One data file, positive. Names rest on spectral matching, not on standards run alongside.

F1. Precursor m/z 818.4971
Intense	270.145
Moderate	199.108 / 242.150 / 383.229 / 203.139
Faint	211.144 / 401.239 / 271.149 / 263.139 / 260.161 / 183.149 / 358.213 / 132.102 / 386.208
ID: Unknown. tR 3.7 min.

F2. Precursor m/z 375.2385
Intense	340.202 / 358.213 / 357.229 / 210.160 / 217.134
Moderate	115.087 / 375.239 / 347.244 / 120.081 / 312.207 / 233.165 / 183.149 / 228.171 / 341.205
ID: The ion is C20H31N4O3+. Class: Carboxylic acids and derivatives. tR 3.2 min.
Peaks: 115.087 C5H11N2O+; 120.081 C8H10N+; 183.149 C10H19N2O+ loss of C10H12N2O2; 210.160 C11H20N3O+ loss of C9H11NO2; 217.134 C13H17N2O+ loss of C7H14N2O2; 228.171 C11H22N3O2+ loss of C9H9NO; 233.165 C14H21N2O+ loss of C6H10N2O2; 312.207 C19H26N3O+ loss of CH5NO2; 340.202 C20H26N3O2+ loss of H2O + NH3; 347.244 C19H31N4O2+ loss of CO; 357.229 C20H29N4O2+ loss of H2O; 358.213 C20H28N3O3+ loss of NH3; 375.239 C20H31N4O3+ (precursor)

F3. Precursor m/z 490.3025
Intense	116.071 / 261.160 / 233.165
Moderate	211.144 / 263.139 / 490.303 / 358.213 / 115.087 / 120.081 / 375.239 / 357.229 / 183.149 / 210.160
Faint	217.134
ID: Ion C25H40N5O5+, likely [M+H]+ of C25H39N5O5; structure open. Class: Polypeptides. tR 3.0 min.
Peaks: 115.087 C5H11N2O+; 116.071 C5H10NO2+; 120.081 C8H10N+; 183.149 C10H19N2O+; 210.160 C11H20N3O+; 211.144 C11H19N2O2+; 217.134 C13H17N2O+; 233.165 C14H21N2O+; 261.160 C15H21N2O2+; 263.139 C14H19N2O3+; 357.229 C20H29N4O2+ loss of C5H11NO3; 358.213 C20H28N3O3+ loss of C5H12N2O2; 375.239 C20H31N4O3+ loss of C5H9NO2; 490.303 C25H40N5O5+ (precursor)

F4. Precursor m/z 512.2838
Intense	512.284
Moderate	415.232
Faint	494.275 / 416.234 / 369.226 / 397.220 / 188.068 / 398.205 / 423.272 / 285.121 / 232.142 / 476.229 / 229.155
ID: Ion C25H39N5NaO5+, likely [M+Na]+ of C25H39N5O5; structure open. Another ion of the same compound would help confirm this. tR 3.3 min.
Peaks: 188.068 C9H11NNaO2+; 232.142 C11H19N3NaO+; 285.121 C14H18N2NaO3+; 369.226 C19H30N4NaO2+ loss of C6H9NO3; 397.220 C20H30N4NaO3+ loss of C5H9NO2; 398.205 C20H29N3NaO4+ loss of C5H10N2O; 415.232 C20H32N4NaO4+ loss of C5H7NO; 423.272 C23H36N4NaO2+ loss of C2H3NO3; 494.275 C25H37N5NaO4+ loss of H2O; 512.284 C25H39N5NaO5+ (precursor)

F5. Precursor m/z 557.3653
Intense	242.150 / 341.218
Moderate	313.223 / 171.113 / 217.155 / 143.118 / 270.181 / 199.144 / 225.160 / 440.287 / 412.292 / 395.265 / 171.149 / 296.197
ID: Ion C26H49N6O7+, likely [M+H]+ of C26H48N6O7; structure open. Class: Polypeptides. tR 3.6 min.
Peaks: 143.118 C7H15N2O+; 171.113 C8H15N2O2+; 171.149 C9H19N2O+; 199.144 C10H19N2O2+; 217.155 C10H21N2O3+; 225.160 C12H21N2O2+; 242.150 C11H20N3O3+; 270.181 C13H24N3O3+; 296.197 C15H26N3O3+; 313.223 C15H29N4O3+; 341.218 C16H29N4O4+; 395.265 C20H35N4O4+ loss of C6H14N2O3; 412.292 C20H38N5O4+ loss of C6H11NO3; 440.287 C21H38N5O5+ loss of C5H11NO2

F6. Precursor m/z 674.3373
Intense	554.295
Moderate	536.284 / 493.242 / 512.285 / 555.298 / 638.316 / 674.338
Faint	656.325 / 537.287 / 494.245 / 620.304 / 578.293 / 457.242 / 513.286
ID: Ion C31H49N5NaO10+, likely [M+Na]+ of C31H49N5O10; structure open. Another ion of the same compound would help confirm this. tR 3.2 min.
Peaks: 512.285 C25H39N5NaO5+ loss of C6H10O5; 656.325 C31H47N5NaO9+ loss of H2O; 674.338 C31H49N5NaO10+ (precursor)

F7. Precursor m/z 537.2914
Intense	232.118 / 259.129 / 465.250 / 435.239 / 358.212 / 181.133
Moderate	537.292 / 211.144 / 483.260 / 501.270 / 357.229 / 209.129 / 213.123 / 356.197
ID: Ion C26H41N4O8+, likely [M+H]+ of C26H40N4O8; structure open. Class: Carboxylic acids and derivatives. tR 3.2 min.
Peaks: 181.133 C10H17N2O+; 209.129 C11H17N2O2+; 211.144 C11H19N2O2+; 213.123 C10H17N2O3+; 232.118 C10H18NO5+; 259.129 C11H19N2O5+; 356.197 C20H26N3O3+ loss of C6H15NO5; 357.229 C20H29N4O2+ loss of C6H12O6; 358.212 C20H28N3O3+ loss of C6H13NO5; 483.260 C26H35N4O5+ loss of 3 H2O; 501.270 C26H37N4O6+ loss of 2 H2O; 537.292 C26H41N4O8+ (precursor)

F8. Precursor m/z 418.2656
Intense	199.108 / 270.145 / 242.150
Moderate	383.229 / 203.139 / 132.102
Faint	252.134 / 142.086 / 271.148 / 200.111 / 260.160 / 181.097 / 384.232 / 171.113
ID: Ion C18H36N5O6+, likely [M+NH4]+ of C18H32N4O6; structure open. tR 3.6 min.
Peaks: 132.102 C6H14NO2+; 142.086 C7H12NO2+; 171.113 C8H15N2O2+; 181.097 C9H13N2O2+; 199.108 C9H15N2O3+; 203.139 C9H19N2O3+; 242.150 C11H20N3O3+ loss of C7H16N2O3; 260.160 C11H22N3O4+ loss of C7H14N2O2; 270.145 C12H20N3O4+ loss of C6H16N2O2; 383.229 C18H31N4O5+ loss of H2O + NH3

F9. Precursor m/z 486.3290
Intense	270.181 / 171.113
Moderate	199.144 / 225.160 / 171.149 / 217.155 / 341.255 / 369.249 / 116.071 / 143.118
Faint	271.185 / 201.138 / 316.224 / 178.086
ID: Ion C23H44N5O6+, likely [M+H]+ of C23H43N5O6; structure open. tR 3.5 min.
Peaks: 116.071 C5H10NO2+; 143.118 C7H15N2O+; 171.113 C8H15N2O2+; 171.149 C9H19N2O+; 178.086 C10H12NO2+; 199.144 C10H19N2O2+; 201.138 C13H17N2+; 217.155 C10H21N2O3+; 225.160 C12H21N2O2+; 270.181 C13H24N3O3+; 316.224 C15H30N3O4+ loss of C8H14N2O2; 341.255 C17H33N4O3+ loss of C6H11NO3; 369.249 C18H33N4O4+ loss of C5H11NO2

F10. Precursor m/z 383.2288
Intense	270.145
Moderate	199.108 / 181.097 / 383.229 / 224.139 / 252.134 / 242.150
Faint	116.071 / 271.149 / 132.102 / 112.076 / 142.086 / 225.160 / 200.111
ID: The ion is C18H31N4O5+. May be an in-source fragment of F8. tR 3.6 min.
Peaks: 112.076 C6H10NO+; 116.071 C5H10NO2+; 132.102 C6H14NO2+; 181.097 C9H13N2O2+; 199.108 C9H15N2O3+ loss of C9H16N2O2; 224.139 C11H18N3O2+ loss of C7H13NO3; 242.150 C11H20N3O3+ loss of C7H11NO2; 252.134 C12H18N3O3+ loss of C6H13NO2; 270.145 C12H20N3O4+ loss of C6H11NO; 383.229 C18H31N4O5+ (precursor)

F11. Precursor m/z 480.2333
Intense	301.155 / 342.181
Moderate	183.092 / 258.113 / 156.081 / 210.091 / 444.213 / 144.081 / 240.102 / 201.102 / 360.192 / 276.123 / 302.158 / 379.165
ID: Ion C23H34N3O8+, likely [M+H]+ of C23H33N3O8; structure open. Class: Carboxylic acids and derivatives. tR 3.4 min.
Peaks: 144.081 C10H10N+; 156.081 C11H10N+; 183.092 C12H11N2+; 201.102 C12H13N2O+; 210.091 C14H12NO+; 240.102 C15H14NO2+; 258.113 C15H16NO3+; 276.123 C15H18NO4+; 301.155 C17H21N2O3+ loss of C6H13NO5; 342.181 C19H24N3O3+ loss of C4H10O5; 360.192 C19H26N3O4+ loss of C4H8O4; 379.165 C22H23N2O4+ loss of CH11NO4; 444.213 C23H30N3O6+ loss of 2 H2O

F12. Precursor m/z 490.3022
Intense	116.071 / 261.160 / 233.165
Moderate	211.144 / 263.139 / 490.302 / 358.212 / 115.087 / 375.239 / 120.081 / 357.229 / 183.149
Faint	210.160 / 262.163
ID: Ion C25H40N5O5+, likely [M+H]+ of C25H39N5O5; structure open. Class: Polypeptides. tR 3.5 min.
Peaks: 115.087 C5H11N2O+; 116.071 C5H10NO2+; 120.081 C8H10N+; 183.149 C10H19N2O+; 210.160 C11H20N3O+; 211.144 C11H19N2O2+; 233.165 C14H21N2O+; 261.160 C15H21N2O2+; 263.139 C14H19N2O3+; 357.229 C20H29N4O2+ loss of C5H11NO3; 358.212 C20H28N3O3+ loss of C5H12N2O2; 375.239 C20H31N4O3+ loss of C5H9NO2; 490.302 C25H40N5O5+ (precursor)

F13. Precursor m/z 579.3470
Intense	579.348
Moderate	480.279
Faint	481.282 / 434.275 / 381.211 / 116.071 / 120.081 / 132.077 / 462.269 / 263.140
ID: Ion C26H48N6NaO7+, likely [M+Na]+ of C26H48N6O7; structure open. Another ion of the same compound would help confirm this. tR 3.6 min.
Peaks: 116.071 C5H10NO2+; 381.211 C16H30N4NaO5+ loss of C10H18N2O2; 434.275 C20H37N5NaO4+ loss of C6H11NO3; 480.279 C21H39N5NaO6+ loss of C5H9NO; 579.348 C26H48N6NaO7+ (precursor)

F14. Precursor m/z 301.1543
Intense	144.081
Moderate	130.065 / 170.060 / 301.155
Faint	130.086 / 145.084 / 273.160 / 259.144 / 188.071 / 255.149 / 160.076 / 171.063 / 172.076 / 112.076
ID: The ion is C17H21N2O3+. tR 3.4 min.
Peaks: 130.065 C9H8N+ loss of C8H13NO3; 130.086 C6H12NO2+ loss of C11H9NO; 144.081 C10H10N+ loss of C7H11NO3; 170.060 C11H8NO+ loss of C6H13NO2; 188.071 C11H10NO2+ loss of C6H11NO; 259.144 C15H19N2O2+ loss of C2H2O; 273.160 C16H21N2O2+ loss of CO; 301.155 C17H21N2O3+ (precursor)

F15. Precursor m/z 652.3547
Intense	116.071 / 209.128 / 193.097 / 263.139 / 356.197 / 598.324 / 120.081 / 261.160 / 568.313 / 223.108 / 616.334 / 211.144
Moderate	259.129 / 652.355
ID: Ion C31H50N5O10+, likely [M+H]+ of C31H49N5O10; structure open. tR 3.2 min.
Peaks: 116.071 C5H10NO2+; 120.081 C8H10N+; 193.097 C10H13N2O2+; 209.128 C11H17N2O2+; 211.144 C11H19N2O2+; 223.108 C11H15N2O3+; 259.129 C11H19N2O5+; 261.160 C15H21N2O2+; 263.139 C14H19N2O3+; 356.197 C20H26N3O3+; 598.324 C31H44N5O7+ loss of 3 H2O; 616.334 C31H46N5O8+ loss of 2 H2O; 652.355 C31H50N5O10+ (precursor)

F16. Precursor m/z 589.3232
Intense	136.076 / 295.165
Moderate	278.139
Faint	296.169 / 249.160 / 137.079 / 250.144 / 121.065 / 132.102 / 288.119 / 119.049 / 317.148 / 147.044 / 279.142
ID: The ion is C30H45N4O8+. Class: Carboxylic acids and derivatives. tR 2.3 min.
Peaks: 136.076 C8H10NO+; 249.160 C14H21N2O2+; 278.139 C15H20NO4+; 295.165 C15H23N2O4+

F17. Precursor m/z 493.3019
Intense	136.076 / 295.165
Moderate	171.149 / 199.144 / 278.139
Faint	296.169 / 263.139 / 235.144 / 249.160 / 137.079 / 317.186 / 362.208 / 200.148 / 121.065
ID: Ion C25H41N4O6+, likely [M+H]+ of C25H40N4O6; structure open. Class: Polypeptides. tR 3.6 min.
Peaks: 136.076 C8H10NO+; 171.149 C9H19N2O+; 199.144 C10H19N2O2+; 235.144 C13H19N2O2+; 249.160 C14H21N2O2+; 263.139 C14H19N2O3+; 278.139 C15H20NO4+; 295.165 C15H23N2O4+ loss of C10H18N2O2; 317.186 C18H25N2O3+ loss of C7H16N2O3

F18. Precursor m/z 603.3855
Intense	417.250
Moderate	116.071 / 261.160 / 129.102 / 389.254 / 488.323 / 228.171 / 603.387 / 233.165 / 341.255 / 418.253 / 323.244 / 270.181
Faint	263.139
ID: Ion C31H51N6O6+, likely [M+H]+ of C31H50N6O6; structure open. Class: Polypeptides. tR 3.6 min.
Peaks: 116.071 C5H10NO2+; 129.102 C6H13N2O+; 228.171 C11H22N3O2+; 233.165 C14H21N2O+; 261.160 C15H21N2O2+; 263.139 C14H19N2O3+; 270.181 C13H24N3O3+; 341.255 C17H33N4O3+; 389.254 C21H33N4O3+; 417.250 C22H33N4O4+ loss of C9H18N2O2; 488.323 C26H42N5O4+ loss of C5H9NO2; 603.387 C31H51N6O6+ (precursor)

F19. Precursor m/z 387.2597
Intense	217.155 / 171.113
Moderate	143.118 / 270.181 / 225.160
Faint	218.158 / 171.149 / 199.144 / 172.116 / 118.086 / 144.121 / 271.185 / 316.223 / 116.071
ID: Ion C18H35N4O5+, likely [M+H]+ of C18H34N4O5; structure open. Class: Polypeptides. tR 3.2 min.
Peaks: 143.118 C7H15N2O+; 171.113 C8H15N2O2+; 171.149 C9H19N2O+; 199.144 C10H19N2O2+ loss of C8H16N2O3; 217.155 C10H21N2O3+ loss of C8H14N2O2; 225.160 C12H21N2O2+ loss of C6H14N2O3; 270.181 C13H24N3O3+ loss of C5H11NO2
Ranked candidates for C18H34N4O5 [M+H]+: CC(N)C(=O)NC(C(=O)NC(C(=O)NC(C(=O)O)C(C)C)C(C)C)C(C)C (in silico): 16%; something else: 84%

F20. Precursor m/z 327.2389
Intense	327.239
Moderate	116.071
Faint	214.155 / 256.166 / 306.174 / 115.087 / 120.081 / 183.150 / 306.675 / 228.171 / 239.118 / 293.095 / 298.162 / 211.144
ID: Tentative composition C16H31N4O3+. tR 3.6 min.
Peaks: 115.087 C5H11N2O+; 116.071 C5H10NO2+; 120.081 C8H10N+; 183.150 C10H19N2O+ loss of C6H12N2O2; 211.144 C11H19N2O2+ loss of C5H12N2O; 214.155 C10H20N3O2+ loss of C6H11NO; 228.171 C11H22N3O2+ loss of C5H9NO; 256.166 C12H22N3O3+ loss of C4H9N; 327.239 C16H31N4O3+ (precursor)

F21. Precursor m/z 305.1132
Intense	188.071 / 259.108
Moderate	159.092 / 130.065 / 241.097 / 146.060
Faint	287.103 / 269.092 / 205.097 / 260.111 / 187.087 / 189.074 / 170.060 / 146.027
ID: C15H16N2O5, seen as [M+H]+. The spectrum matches 2-(3-carboxypropanoylamino)-3-indol-3-ylpropanoic acid, O=C(O)CCC(=O)NC(Cc1c[nH]c2ccccc12)C(=O)O (MSI level 2). Class: Organic acids and derivatives / Carboxylic acids and derivatives. tR 3.0 min.
Peaks: 130.065 C9H8N+ indolylmethyl (quinolinium); 146.060 C9H8NO+ loss of C6H9NO4; 159.092 C10H11N2+ tryptophan immonium; 170.060 C11H8NO+ loss of C4H9NO4; 187.087 C11H11N2O+ loss of C4H6O4; 188.071 C11H10NO2+ loss of C4H7NO3; 205.097 C11H13N2O2+ loss of C4H4O3; 241.097 C14H13N2O2+ loss of CH2O2 + H2O; 259.108 C14H15N2O3+ loss of CH2O2; 269.092 C15H13N2O3+ loss of 2 H2O; 287.103 C15H15N2O4+ loss of H2O

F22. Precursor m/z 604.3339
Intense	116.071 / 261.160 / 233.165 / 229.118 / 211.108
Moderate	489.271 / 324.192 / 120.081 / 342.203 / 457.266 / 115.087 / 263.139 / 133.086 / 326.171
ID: Ion C30H46N5O8+, likely [M+H]+ of C30H45N5O8; structure open. tR 3.9 min.
Peaks: 115.087 C5H11N2O+; 116.071 C5H10NO2+; 120.081 C8H10N+; 211.108 C10H15N2O3+; 229.118 C10H17N2O4+; 233.165 C14H21N2O+; 261.160 C15H21N2O2+; 263.139 C14H19N2O3+; 324.192 C16H26N3O4+; 326.171 C15H24N3O5+; 342.203 C16H28N3O5+; 457.266 C21H37N4O7+ loss of C9H9NO; 489.271 C25H37N4O6+ loss of C5H9NO2

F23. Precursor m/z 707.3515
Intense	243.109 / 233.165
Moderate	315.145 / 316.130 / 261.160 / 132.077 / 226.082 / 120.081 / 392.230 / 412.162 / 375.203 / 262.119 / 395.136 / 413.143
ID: Ion C35H47N8O8+, likely [M+H]+ of C35H46N8O8; structure open. tR 3.9 min.
Peaks: 120.081 C8H10N+; 132.077 C4H10N3O2+; 226.082 C9H12N3O4+; 233.165 C14H21N2O+; 243.109 C9H15N4O4+; 261.160 C15H21N2O2+; 262.119 C13H16N3O3+; 395.136 C20H19N4O5+; 412.162 C20H22N5O5+; 413.143 C15H21N6O8+

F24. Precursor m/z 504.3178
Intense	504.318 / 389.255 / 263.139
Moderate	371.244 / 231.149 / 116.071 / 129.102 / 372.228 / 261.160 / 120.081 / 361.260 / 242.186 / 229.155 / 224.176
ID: Ion C26H42N5O5+, likely [M+H]+ of C26H41N5O5; structure open. tR 3.3 min.
Peaks: 116.071 C5H10NO2+; 120.081 C8H10N+; 129.102 C6H13N2O+; 224.176 C12H22N3O+; 229.155 C11H21N2O3+; 231.149 C14H19N2O+; 242.186 C12H24N3O2+; 261.160 C15H21N2O2+; 263.139 C14H19N2O3+; 361.260 C20H33N4O2+ loss of C6H9NO3; 371.244 C21H31N4O2+ loss of C5H11NO3; 372.228 C21H30N3O3+ loss of C5H12N2O2; 389.255 C21H33N4O3+ loss of C5H9NO2; 504.318 C26H42N5O5+ (precursor)

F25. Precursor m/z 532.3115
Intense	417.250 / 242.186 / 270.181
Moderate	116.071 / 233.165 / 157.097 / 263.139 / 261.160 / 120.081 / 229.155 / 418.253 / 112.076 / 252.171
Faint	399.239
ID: Ion C27H42N5O6+, likely [M+H]+ of C27H41N5O6; structure open. tR 3.7 min.
Peaks: 112.076 C6H10NO+; 116.071 C5H10NO2+; 120.081 C8H10N+; 157.097 C7H13N2O2+; 229.155 C11H21N2O3+; 233.165 C14H21N2O+; 242.186 C12H24N3O2+; 252.171 C13H22N3O2+; 261.160 C15H21N2O2+; 263.139 C14H19N2O3+; 270.181 C13H24N3O3+; 399.239 C22H31N4O3+ loss of C5H11NO3; 417.250 C22H33N4O4+ loss of C5H9NO2

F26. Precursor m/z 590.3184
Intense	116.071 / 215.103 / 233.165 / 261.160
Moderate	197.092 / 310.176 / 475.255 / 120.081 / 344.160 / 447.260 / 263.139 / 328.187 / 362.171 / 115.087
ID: Ion C29H44N5O8+, likely [M+H]+ of C29H43N5O8; structure open. tR 3.8 min.
Peaks: 115.087 C5H11N2O+; 116.071 C5H10NO2+; 120.081 C8H10N+; 197.092 C9H13N2O3+; 215.103 C9H15N2O4+; 233.165 C14H21N2O+; 261.160 C15H21N2O2+; 263.139 C14H19N2O3+; 310.176 C15H24N3O4+; 328.187 C15H26N3O5+; 344.160 C18H22N3O4+; 362.171 C18H24N3O5+; 447.260 C23H35N4O5+ loss of C6H9NO3; 475.255 C24H35N4O6+ loss of C5H9NO2

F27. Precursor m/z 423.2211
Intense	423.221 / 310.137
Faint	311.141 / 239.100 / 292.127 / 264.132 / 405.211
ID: Ion C18H32N4NaO6+, likely [M+Na]+ of C18H32N4O6; structure open. tR 3.6 min.
Peaks: 239.100 C9H16N2NaO4+ loss of C9H16N2O2; 310.137 C12H21N3NaO5+ loss of C6H11NO; 423.221 C18H32N4NaO6+ (precursor)

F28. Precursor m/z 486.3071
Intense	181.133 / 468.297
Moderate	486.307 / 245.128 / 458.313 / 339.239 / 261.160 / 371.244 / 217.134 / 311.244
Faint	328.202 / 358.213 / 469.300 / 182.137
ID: Ion C26H40N5O4+, likely [M+H]+ of C26H39N5O4; structure open. Class: Carboxylic acids and derivatives. tR 3.9 min.
Peaks: 181.133 C10H17N2O+; 217.134 C13H17N2O+; 245.128 C14H17N2O2+; 261.160 C15H21N2O2+; 311.244 C16H31N4O2+ loss of C10H9NO2; 328.202 C19H26N3O2+ loss of C7H14N2O2; 339.239 C17H31N4O3+ loss of C9H9NO; 358.213 C20H28N3O3+ loss of C6H12N2O; 371.244 C21H31N4O2+ loss of C5H9NO2; 458.313 C25H40N5O3+ loss of CO; 468.297 C26H38N5O3+ loss of H2O; 486.307 C26H40N5O4+ (precursor)

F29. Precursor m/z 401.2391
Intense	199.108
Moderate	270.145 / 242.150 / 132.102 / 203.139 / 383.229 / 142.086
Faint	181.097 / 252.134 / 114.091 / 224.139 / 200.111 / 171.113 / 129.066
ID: Ion C18H33N4O6+, likely [M+H]+ of C18H32N4O6; structure open. tR 3.6 min.
Peaks: 114.091 C6H12NO+; 129.066 C5H9N2O2+; 132.102 C6H14NO2+; 142.086 C7H12NO2+; 171.113 C8H15N2O2+; 181.097 C9H13N2O2+; 199.108 C9H15N2O3+; 203.139 C9H19N2O3+ loss of C9H14N2O3; 224.139 C11H18N3O2+ loss of C7H15NO4; 242.150 C11H20N3O3+ loss of C7H13NO3; 252.134 C12H18N3O3+ loss of C6H15NO3; 270.145 C12H20N3O4+ loss of C6H13NO2; 383.229 C18H31N4O5+ loss of H2O

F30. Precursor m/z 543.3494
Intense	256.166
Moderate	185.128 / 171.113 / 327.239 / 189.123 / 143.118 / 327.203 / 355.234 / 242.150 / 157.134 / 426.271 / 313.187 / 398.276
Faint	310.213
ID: Ion C25H47N6O7+, likely [M+H]+ of C25H46N6O7; structure open. Class: Polypeptides. tR 3.3 min.
Peaks: 143.118 C7H15N2O+; 157.134 C8H17N2O+; 171.113 C8H15N2O2+; 185.128 C9H17N2O2+; 189.123 C8H17N2O3+; 242.150 C11H20N3O3+; 256.166 C12H22N3O3+; 310.213 C16H28N3O3+; 313.187 C14H25N4O4+; 327.203 C15H27N4O4+; 327.239 C16H31N4O3+; 355.234 C17H31N4O4+ loss of C8H16N2O3; 398.276 C19H36N5O4+ loss of C6H11NO3; 426.271 C20H36N5O5+ loss of C5H11NO2

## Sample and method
Organism: Brevibacillus sp. BC25
MS platform: Q Exactive
Run details: extract: methanol-water (1:1); method: C18 reverse phase, positive mode, Q Exactive; material: culture supernatant; medium: R2A; strain: Brevibacillus sp. BC25
Title: Populus trees 153 microbial isolates
Tags: Populus tree, Plant-microbiome
